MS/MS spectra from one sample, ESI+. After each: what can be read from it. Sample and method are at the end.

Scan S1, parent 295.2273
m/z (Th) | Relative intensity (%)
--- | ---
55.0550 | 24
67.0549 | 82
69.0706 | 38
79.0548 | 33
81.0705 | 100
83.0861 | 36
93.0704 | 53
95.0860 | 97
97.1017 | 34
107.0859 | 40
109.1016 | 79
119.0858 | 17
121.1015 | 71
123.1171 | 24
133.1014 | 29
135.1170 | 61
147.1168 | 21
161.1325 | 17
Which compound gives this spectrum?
[M+H]+ of C18H30O3. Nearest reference: FA 18:3;O; the fit is partial. Class: fatty acid. RT 5.6 min.
Peak assignments: 55.0550 C4H7+ | 67.0549 C5H7+ | 69.0706 C5H9+ | 79.0548 C6H7+ | 81.0705 C6H9+ | 83.0861 C6H11+ | 93.0704 C7H9+ | 95.0860 C7H11+ | 97.1017 C7H13+ | 107.0859 C8H11+ | 109.1016 C8H13+ | 119.0858 C9H11+ | 161.1325 C12H17+

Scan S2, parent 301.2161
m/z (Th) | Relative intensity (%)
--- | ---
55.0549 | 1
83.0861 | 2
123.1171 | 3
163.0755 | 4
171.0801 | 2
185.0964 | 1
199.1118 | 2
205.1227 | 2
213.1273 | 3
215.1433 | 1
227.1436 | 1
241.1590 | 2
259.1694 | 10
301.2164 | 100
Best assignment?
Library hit: Sugiol; C20H28O2; [M+H]+; C1C(=O)c2cc(C(C)C)c(O)cc2C2(C)CCCC(C)(C)C12. Class: Prenol lipids. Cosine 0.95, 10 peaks. RT 5.6 min.
Peak assignments: 83.0861 C6H11+ | 163.0755 C10H11O2+ | 171.0801 C12H11O+ | 185.0964 C13H13O+ | 199.1118 C14H15O+ | 205.1227 C13H17O2+ | 213.1273 C15H17O+ | 241.1590 C17H21O+ | 259.1694 C17H23O2+ | 301.2164 C20H29O2+ precursor

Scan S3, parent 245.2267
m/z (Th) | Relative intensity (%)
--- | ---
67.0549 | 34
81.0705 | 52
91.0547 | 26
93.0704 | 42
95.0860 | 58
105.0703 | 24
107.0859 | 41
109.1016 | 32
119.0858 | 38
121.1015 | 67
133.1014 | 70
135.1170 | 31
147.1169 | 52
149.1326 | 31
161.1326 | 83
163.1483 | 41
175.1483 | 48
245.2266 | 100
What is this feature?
Unassigned. RT 5.6 min.

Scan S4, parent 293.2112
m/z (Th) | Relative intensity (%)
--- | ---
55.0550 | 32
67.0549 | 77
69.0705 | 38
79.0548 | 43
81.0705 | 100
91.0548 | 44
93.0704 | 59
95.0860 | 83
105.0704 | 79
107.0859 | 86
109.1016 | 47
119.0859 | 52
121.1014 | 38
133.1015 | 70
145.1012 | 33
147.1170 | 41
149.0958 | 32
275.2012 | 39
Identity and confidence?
[M+H-H2O]+ of FA 18:3;O2, C18H30O4; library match, given at the level the spectrum supports. The places of the oxygens and of any double bond are not determined. Class: fatty acid. RT 5.6 min.
Peak assignments: 55.0550 C4H7+ | 67.0549 C5H7+ | 69.0705 C5H9+ | 79.0548 C6H7+ | 81.0705 C6H9+ | 91.0548 C7H7+ | 93.0704 C7H9+ | 95.0860 C7H11+ | 105.0704 C8H9+ | 107.0859 C8H11+ | 109.1016 C8H13+ | 119.0859 C9H11+ | 149.0958 C10H13O+ | 275.2012 C18H27O2+

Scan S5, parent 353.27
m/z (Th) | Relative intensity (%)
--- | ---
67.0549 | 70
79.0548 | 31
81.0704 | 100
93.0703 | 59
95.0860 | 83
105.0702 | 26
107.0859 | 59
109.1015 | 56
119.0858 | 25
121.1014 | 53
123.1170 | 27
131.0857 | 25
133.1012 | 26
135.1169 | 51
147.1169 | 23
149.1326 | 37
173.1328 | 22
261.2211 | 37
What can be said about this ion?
MG 18:3, C21H36O4, [M+H]+ (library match). Double-bond position and branching are not determined. (monoacylglycerol). RT 5.7 min.
Peak assignments: 67.0549 C5H7+ | 79.0548 C6H7+ | 81.0704 C6H9+ | 93.0703 C7H9+ | 95.0860 C7H11+ | 105.0702 C8H9+ | 107.0859 C8H11+ | 109.1015 C8H13+ | 119.0858 C9H11+ | 149.1326 C11H17+ | 173.1328 C13H17+ | 261.2211 C18H29O+

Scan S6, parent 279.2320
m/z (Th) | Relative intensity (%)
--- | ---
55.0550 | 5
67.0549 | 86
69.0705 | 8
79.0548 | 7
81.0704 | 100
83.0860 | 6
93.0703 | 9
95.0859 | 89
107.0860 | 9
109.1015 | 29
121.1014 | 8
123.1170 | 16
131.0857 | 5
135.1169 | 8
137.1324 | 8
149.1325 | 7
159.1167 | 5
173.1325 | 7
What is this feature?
FA 18:3, C18H30O2, [M+H]+ (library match). The chain is known only by its carbons and double bonds. Compound class: fatty acid. RT 5.7 min.
Peak assignments: 55.0550 C4H7+ | 67.0549 C5H7+ | 69.0705 C5H9+ | 79.0548 C6H7+ | 81.0704 C6H9+ | 83.0860 C6H11+ | 93.0703 C7H9+ | 95.0859 C7H11+ | 107.0860 C8H11+ | 109.1015 C8H13+ | 137.1324 C10H17+ | 149.1325 C11H17+

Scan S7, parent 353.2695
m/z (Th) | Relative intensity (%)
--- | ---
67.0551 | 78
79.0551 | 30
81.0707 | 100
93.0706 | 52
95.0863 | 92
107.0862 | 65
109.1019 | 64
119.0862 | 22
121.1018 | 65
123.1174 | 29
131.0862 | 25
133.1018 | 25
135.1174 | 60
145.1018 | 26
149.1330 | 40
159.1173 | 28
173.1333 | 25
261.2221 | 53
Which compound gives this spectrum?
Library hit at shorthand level: MG 18:3 | C21H36O4 | [M+H]+. Class: monoacylglycerol. RT 5.7 min.
Peak assignments: 67.0551 C5H7+ | 79.0551 C6H7+ | 81.0707 C6H9+ | 93.0706 C7H9+ | 95.0863 C7H11+ | 107.0862 C8H11+ | 109.1019 C8H13+ | 119.0862 C9H11+ | 149.1330 C11H17+ | 173.1333 C13H17+ | 261.2221 C18H29O+

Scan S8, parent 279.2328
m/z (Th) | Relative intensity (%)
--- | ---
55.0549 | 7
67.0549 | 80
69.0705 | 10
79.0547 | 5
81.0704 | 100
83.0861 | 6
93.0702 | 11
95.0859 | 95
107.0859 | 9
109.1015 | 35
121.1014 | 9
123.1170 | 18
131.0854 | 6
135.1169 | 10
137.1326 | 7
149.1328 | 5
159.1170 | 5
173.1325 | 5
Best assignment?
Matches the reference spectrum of FA 18:3: C18H30O2, ion [M+H]+. Compound class: fatty acid. RT 5.7 min.
Peak assignments: 55.0549 C4H7+ | 67.0549 C5H7+ | 69.0705 C5H9+ | 79.0547 C6H7+ | 81.0704 C6H9+ | 83.0861 C6H11+ | 93.0702 C7H9+ | 95.0859 C7H11+ | 107.0859 C8H11+ | 109.1015 C8H13+ | 137.1326 C10H17+ | 149.1328 C11H17+

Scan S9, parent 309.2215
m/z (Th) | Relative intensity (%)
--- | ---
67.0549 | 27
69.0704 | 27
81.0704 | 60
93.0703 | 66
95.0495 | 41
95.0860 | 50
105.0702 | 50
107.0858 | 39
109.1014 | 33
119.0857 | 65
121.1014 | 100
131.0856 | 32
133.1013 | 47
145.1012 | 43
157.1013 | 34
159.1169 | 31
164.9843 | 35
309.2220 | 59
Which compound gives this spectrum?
No confident match or formula. RT 5.7 min.

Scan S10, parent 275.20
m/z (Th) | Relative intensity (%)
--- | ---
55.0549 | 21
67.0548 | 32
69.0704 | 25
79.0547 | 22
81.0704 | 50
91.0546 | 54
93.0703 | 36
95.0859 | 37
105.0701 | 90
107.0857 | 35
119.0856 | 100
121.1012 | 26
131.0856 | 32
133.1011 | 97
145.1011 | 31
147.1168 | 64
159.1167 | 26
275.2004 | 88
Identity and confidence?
Unassigned. RT 5.8 min.

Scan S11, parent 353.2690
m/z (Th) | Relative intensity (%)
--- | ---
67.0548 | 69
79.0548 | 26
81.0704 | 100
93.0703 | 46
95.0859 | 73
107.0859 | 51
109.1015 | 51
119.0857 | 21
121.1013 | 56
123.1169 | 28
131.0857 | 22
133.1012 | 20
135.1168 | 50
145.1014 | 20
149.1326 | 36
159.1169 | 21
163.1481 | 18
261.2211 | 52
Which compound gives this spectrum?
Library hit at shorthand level: MG 18:3 | C21H36O4 | [M+H]+. Class: monoacylglycerol. RT 5.8 min.
Peak assignments: 67.0548 C5H7+ | 79.0548 C6H7+ | 81.0704 C6H9+ | 93.0703 C7H9+ | 95.0859 C7H11+ | 107.0859 C8H11+ | 109.1015 C8H13+ | 119.0857 C9H11+ | 149.1326 C11H17+ | 163.1481 C12H19+ | 261.2211 C18H29O+

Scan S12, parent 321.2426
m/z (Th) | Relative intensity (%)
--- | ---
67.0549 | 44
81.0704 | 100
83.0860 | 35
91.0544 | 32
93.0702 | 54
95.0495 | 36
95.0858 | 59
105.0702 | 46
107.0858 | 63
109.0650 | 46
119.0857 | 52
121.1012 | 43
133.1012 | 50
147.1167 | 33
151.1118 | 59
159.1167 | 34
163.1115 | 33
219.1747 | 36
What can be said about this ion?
Level 3: C20H32O3 | [M+H]+ | 5-(1,2,4a,5-tetramethyl-7-oxo-3,4,8,8a-tetrahydro-2H-naphthalen-1-yl)-3-methylpentanoic acid or isomer | CC1=CC(=O)CC2C1(C)CCC(C)C2(C)CCC(C)CC(=O)O The isomer 6-Oxocativic acid (CC1=CC(=O)C2C(C)(C)CCCC2(C)C1CCC(C)CC(=O)O) fits about as well. (Lipids and lipid-like molecules / Prenol lipids). RT 5.8 min.
Peak assignments: 67.0549 C5H7+ | 81.0704 C6H9+ | 83.0860 C6H11+ | 91.0544 C7H7+ | 93.0702 C7H9+ | 95.0495 C6H7O+ | 95.0858 C7H11+ | 105.0702 C8H9+ | 107.0858 C8H11+ | 109.0650 C7H9O+ | 119.0857 C9H11+ | 151.1118 C10H15O+ | 163.1115 C11H15O+

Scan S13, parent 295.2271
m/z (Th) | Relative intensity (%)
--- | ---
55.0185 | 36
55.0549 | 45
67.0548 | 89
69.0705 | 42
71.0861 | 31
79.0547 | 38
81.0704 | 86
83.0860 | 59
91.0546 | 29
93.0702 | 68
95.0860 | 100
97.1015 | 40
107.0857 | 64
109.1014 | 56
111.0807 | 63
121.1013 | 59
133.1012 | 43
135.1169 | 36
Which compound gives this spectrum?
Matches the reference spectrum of FA 18:3;O: C18H30O3, ion [M+H]+. Compound class: fatty acid. RT 5.8 min.
Peak assignments: 55.0549 C4H7+ | 67.0548 C5H7+ | 69.0705 C5H9+ | 71.0861 C5H11+ | 79.0547 C6H7+ | 81.0704 C6H9+ | 83.0860 C6H11+ | 91.0546 C7H7+ | 93.0702 C7H9+ | 95.0860 C7H11+ | 97.1015 C7H13+ | 107.0857 C8H11+ | 109.1014 C8H13+

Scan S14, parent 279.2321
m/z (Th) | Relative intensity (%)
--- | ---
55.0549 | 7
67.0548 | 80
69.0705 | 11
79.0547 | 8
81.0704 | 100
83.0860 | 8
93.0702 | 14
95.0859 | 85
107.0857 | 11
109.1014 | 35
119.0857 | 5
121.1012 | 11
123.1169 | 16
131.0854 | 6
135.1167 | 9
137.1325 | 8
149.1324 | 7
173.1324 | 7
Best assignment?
[M+H-H2O]+ of FA 18:2;O, C18H32O3; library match, given at the level the spectrum supports. Only the carbons, unsaturation and extra oxygens of the chain are known. (fatty acid). RT 5.8 min.
Peak assignments: 55.0549 C4H7+ | 67.0548 C5H7+ | 69.0705 C5H9+ | 79.0547 C6H7+ | 81.0704 C6H9+ | 83.0860 C6H11+ | 93.0702 C7H9+ | 95.0859 C7H11+ | 107.0857 C8H11+ | 109.1014 C8H13+ | 119.0857 C9H11+ | 137.1325 C10H17+ | 149.1324 C11H17+

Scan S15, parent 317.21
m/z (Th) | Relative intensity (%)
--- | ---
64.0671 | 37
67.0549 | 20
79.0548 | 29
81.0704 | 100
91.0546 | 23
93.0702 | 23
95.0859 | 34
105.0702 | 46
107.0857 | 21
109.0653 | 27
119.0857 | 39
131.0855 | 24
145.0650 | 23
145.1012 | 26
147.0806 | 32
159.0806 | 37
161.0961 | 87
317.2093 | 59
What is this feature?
[M+H]+ of C20H28O3. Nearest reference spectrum 9-hydroxy-1,4a-dimethyl-7-propan-2-yl-2,3,4,9,10,10a-hexahydrophenanthrene-1-carboxylic acid, CC(C)c1ccc2c(c1)C(O)CC1C(C)(C(=O)O)CCCC21C; the fit is partial, so an isomer is as likely. Compound class: Lipids and lipid-like molecules > Prenol lipids. RT 5.8 min.
Peak assignments: 67.0549 C5H7+ | 79.0548 C6H7+ | 81.0704 C6H9+ | 91.0546 C7H7+ | 93.0702 C7H9+ | 95.0859 C7H11+ | 105.0702 C8H9+ | 107.0857 C8H11+ | 119.0857 C9H11+ | 145.0650 C10H9O+ | 147.0806 C10H11O+ | 159.0806 C11H11O+ | 161.0961 C11H13O+ | 317.2093 C20H29O3+ precursor

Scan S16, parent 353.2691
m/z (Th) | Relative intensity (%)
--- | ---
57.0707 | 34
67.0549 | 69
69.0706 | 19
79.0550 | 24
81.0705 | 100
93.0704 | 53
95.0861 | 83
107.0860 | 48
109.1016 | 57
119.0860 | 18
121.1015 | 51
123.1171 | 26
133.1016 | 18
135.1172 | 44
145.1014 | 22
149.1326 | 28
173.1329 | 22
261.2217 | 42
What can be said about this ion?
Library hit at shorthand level: MG 18:3 | C21H36O4 | [M+H]+. The chain is known only by its carbons and double bonds. Compound class: monoacylglycerol. RT 5.8 min.
Peak assignments: 57.0707 C4H9+ | 67.0549 C5H7+ | 69.0706 C5H9+ | 79.0550 C6H7+ | 81.0705 C6H9+ | 93.0704 C7H9+ | 95.0861 C7H11+ | 107.0860 C8H11+ | 109.1016 C8H13+ | 119.0860 C9H11+ | 149.1326 C11H17+ | 173.1329 C13H17+ | 261.2217 C18H29O+

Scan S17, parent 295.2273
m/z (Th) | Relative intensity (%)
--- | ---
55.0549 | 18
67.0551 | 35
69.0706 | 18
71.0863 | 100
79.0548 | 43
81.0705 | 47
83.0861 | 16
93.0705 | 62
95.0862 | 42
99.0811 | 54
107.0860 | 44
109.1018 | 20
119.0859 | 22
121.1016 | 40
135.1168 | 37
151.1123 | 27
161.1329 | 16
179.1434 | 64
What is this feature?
Lipid FA 18:3;O (C18H30O3, [M+H]+), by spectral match. Class: fatty acid. RT 5.8 min.
Peak assignments: 55.0549 C4H7+ | 67.0551 C5H7+ | 69.0706 C5H9+ | 71.0863 C5H11+ | 79.0548 C6H7+ | 81.0705 C6H9+ | 83.0861 C6H11+ | 93.0705 C7H9+ | 95.0862 C7H11+ | 99.0811 C6H11O+ | 107.0860 C8H11+ | 109.1018 C8H13+ | 119.0859 C9H11+ | 151.1123 C10H15O+ | 161.1329 C12H17+ | 179.1434 C12H19O+

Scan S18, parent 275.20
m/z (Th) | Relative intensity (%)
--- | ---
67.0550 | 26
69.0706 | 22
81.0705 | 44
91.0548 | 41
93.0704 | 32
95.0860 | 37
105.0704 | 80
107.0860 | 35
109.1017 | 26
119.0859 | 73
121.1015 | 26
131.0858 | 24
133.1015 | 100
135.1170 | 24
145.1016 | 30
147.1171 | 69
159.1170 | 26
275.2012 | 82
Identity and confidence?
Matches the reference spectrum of FA 18:4;O: C18H28O3, ion [M+H-H2O]+. (fatty acid). RT 5.8 min.
Peak assignments: 67.0550 C5H7+ | 69.0706 C5H9+ | 81.0705 C6H9+ | 91.0548 C7H7+ | 93.0704 C7H9+ | 95.0860 C7H11+ | 105.0704 C8H9+ | 107.0860 C8H11+ | 109.1017 C8H13+ | 119.0859 C9H11+ | 275.2012 C18H27O2+ precursor

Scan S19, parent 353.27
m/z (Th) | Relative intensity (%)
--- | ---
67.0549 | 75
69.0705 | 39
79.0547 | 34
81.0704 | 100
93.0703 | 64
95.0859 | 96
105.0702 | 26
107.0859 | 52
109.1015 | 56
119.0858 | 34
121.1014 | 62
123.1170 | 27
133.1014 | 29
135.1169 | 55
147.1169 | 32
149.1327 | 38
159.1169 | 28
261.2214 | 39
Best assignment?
[M+H]+ of MG 18:3, C21H36O4; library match, given at the level the spectrum supports. Belongs to monoacylglycerol. RT 5.9 min.
Peak assignments: 67.0549 C5H7+ | 69.0705 C5H9+ | 79.0547 C6H7+ | 81.0704 C6H9+ | 93.0703 C7H9+ | 95.0859 C7H11+ | 105.0702 C8H9+ | 107.0859 C8H11+ | 109.1015 C8H13+ | 119.0858 C9H11+ | 149.1327 C11H17+ | 261.2214 C18H29O+

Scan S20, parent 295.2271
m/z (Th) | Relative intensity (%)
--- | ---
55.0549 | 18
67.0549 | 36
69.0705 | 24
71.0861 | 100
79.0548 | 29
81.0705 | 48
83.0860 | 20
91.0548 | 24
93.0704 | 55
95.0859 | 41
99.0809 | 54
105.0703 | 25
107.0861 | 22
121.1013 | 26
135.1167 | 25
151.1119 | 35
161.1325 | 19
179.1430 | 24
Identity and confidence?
FA 18:3;O, C18H30O3, [M+H]+ (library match). Only the carbons, unsaturation and extra oxygens of the chain are known. Compound class: fatty acid. RT 5.9 min.
Peak assignments: 55.0549 C4H7+ | 67.0549 C5H7+ | 69.0705 C5H9+ | 71.0861 C5H11+ | 79.0548 C6H7+ | 81.0705 C6H9+ | 83.0860 C6H11+ | 91.0548 C7H7+ | 93.0704 C7H9+ | 95.0859 C7H11+ | 99.0809 C6H11O+ | 105.0703 C8H9+ | 107.0861 C8H11+ | 151.1119 C10H15O+ | 161.1325 C12H17+ | 179.1430 C12H19O+

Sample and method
Species: Euphorbiaceae
Mass spectrometer: Q-Exactive Plus
Study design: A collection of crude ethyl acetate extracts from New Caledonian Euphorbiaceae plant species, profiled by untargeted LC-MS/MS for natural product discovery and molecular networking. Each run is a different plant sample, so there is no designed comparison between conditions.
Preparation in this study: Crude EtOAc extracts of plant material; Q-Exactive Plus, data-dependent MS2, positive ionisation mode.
Material: plant crude extract
Setting: New Caledonia
Extract: ethyl acetate
Method: Q-Exactive Plus, ddMS2, positive mode
Dataset: New Caledonian Euphorbiaceae part1
